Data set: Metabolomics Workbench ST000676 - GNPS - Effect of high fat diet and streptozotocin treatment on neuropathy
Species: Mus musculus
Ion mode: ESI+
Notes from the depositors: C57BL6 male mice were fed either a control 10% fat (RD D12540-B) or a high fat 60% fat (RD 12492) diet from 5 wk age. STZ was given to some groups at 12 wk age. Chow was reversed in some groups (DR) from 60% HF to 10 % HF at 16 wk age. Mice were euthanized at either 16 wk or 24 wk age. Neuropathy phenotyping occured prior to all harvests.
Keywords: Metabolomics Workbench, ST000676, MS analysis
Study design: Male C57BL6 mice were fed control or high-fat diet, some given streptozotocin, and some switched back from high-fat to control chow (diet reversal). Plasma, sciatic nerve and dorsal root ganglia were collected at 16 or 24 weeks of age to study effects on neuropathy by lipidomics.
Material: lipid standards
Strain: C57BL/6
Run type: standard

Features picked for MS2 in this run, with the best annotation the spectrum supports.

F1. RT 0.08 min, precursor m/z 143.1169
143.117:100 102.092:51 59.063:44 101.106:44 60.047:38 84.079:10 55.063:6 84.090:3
Composition C7H15N2O+; not identified further.
Peaks: 143.117 C7H15N2O+ precursor; 102.092 C5H12NO+; 101.106 C5H13N2+; 84.079 C5H10N+

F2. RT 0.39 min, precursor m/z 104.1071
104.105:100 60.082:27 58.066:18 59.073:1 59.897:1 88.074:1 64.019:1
[M]+ of C5H14NO: Choline, C[N+](C)(C)CCO. Class: Organonitrogen compounds.
Chance of each structure for C5H14NO [M]+: Choline, C[N+](C)(C)CCO: 0.93; not listed: 0.07
Peaks: 104.105 C5H14NO+ precursor; 60.082 C3H10N+ protonated trimethylamine; 58.066 C3H8N+ dimethyliminium

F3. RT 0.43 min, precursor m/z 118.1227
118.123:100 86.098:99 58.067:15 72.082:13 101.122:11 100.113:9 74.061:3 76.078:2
Composition C6H16NO+; not identified further.
Chance of each structure for C6H15NO [M+H]+: N,N-diethylethanamine oxide, CC[N+]([O-])(CC)CC: 0.11; not listed: 0.89
Peaks: 118.123 C6H16NO+ precursor; 100.113 C6H14N+; 86.098 C5H12N+

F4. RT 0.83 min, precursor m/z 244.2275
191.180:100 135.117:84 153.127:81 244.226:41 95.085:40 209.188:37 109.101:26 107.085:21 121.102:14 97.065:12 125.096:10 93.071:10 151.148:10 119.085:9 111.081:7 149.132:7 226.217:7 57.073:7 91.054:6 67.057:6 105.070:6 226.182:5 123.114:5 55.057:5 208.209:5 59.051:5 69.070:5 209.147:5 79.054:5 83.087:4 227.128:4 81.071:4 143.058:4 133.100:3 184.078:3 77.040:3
Composition C14H30NO2+; not identified further.
Peaks: 244.226 C14H30NO2+ precursor; 226.217 C14H28NO+; 209.188 C14H25O+; 191.180 C14H23+; 151.148 C11H19+; 149.132 C11H17+; 125.096 C8H13O+; 121.102 C9H13+; 119.085 C9H11+; 111.081 C7H11O+; 109.101 C8H13+; 107.085 C8H11+; 105.070 C8H9+; 97.065 C6H9O+; 95.085 C7H11+; 93.071 C7H9+; 91.054 C7H7+; 79.054 C6H7+; 69.070 C5H9+

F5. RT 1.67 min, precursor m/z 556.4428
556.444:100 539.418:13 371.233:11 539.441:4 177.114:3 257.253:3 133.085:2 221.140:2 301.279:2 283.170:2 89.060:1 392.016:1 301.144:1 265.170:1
Composition C28H62NO9+; not identified further. Class: Organooxygen compounds.
Peaks: 556.444 C28H62NO9+ precursor; 539.418 C28H59O9+; 133.085 C6H13O3+; 89.060 C4H9O2+

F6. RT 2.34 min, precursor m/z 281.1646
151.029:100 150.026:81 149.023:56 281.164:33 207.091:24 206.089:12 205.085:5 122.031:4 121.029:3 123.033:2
No annotation.

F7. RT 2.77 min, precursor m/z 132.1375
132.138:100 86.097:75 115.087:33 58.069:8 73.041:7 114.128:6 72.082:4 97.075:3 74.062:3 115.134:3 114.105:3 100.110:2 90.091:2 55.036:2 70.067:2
C7H18NO+; most likely C7H17NO as [M+H]+. No structure assigned. Class: Organonitrogen compounds.
Peaks: 132.138 C7H18NO+ precursor; 114.128 C7H16N+; 86.097 C5H12N+; 72.082 C4H10N+

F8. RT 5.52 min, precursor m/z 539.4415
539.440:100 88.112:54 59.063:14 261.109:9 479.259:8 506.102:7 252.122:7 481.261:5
Composition C31H59N2O5+; not identified further. This ion alone may not settle the call.
Peaks: 539.440 C31H59N2O5+ precursor; 261.109 C15H17O4+; 252.122 C13H18NO4+; 88.112 C5H14N+

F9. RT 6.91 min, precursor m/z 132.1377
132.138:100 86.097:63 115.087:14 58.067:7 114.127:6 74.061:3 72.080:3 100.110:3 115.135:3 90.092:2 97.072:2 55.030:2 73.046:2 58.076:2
C7H18NO+; most likely C7H17NO as [M+H]+. No structure assigned.
Peaks: 132.138 C7H18NO+ precursor; 114.127 C7H16N+; 86.097 C5H12N+; 74.061 C3H8NO+; 72.080 C4H10N+

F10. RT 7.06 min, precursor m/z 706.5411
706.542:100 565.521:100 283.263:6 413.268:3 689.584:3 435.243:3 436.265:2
[M+H]+ of PE 33:0, C38H76NO8P (rule-based lipid annotation).
Peaks: 706.542 C38H77NO8P+ precursor; 565.521 C36H69O4+; 283.263 C18H35O2+

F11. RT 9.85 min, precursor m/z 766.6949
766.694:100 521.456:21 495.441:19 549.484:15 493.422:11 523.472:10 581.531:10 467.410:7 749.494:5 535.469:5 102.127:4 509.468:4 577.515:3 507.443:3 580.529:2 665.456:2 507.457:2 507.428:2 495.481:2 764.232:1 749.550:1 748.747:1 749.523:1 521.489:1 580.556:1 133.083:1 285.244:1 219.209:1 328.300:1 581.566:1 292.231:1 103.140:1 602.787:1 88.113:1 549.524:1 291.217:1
Composition C47H92NO6+; not identified further. Class: Glycerolipids.
Peaks: 766.694 C47H92NO6+ precursor; 580.529 C36H70NO4+; 577.515 C37H69O4+; 549.484 C35H65O4+; 535.469 C34H63O4+; 523.472 C33H63O4+; 521.489 C34H65O3+; 521.456 C33H61O4+; 507.443 C32H59O4+; 495.481 C32H63O3+; 495.441 C31H59O4+; 493.422 C31H57O4+; 467.410 C29H55O4+; 285.244 C17H33O3+; 219.209 C16H27+

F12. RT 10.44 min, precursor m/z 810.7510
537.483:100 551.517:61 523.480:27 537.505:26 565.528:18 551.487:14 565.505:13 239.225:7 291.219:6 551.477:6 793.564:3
Composition C50H100NO6+; not identified further. Class: Glycerolipids.
Peaks: 537.483 C34H65O4+
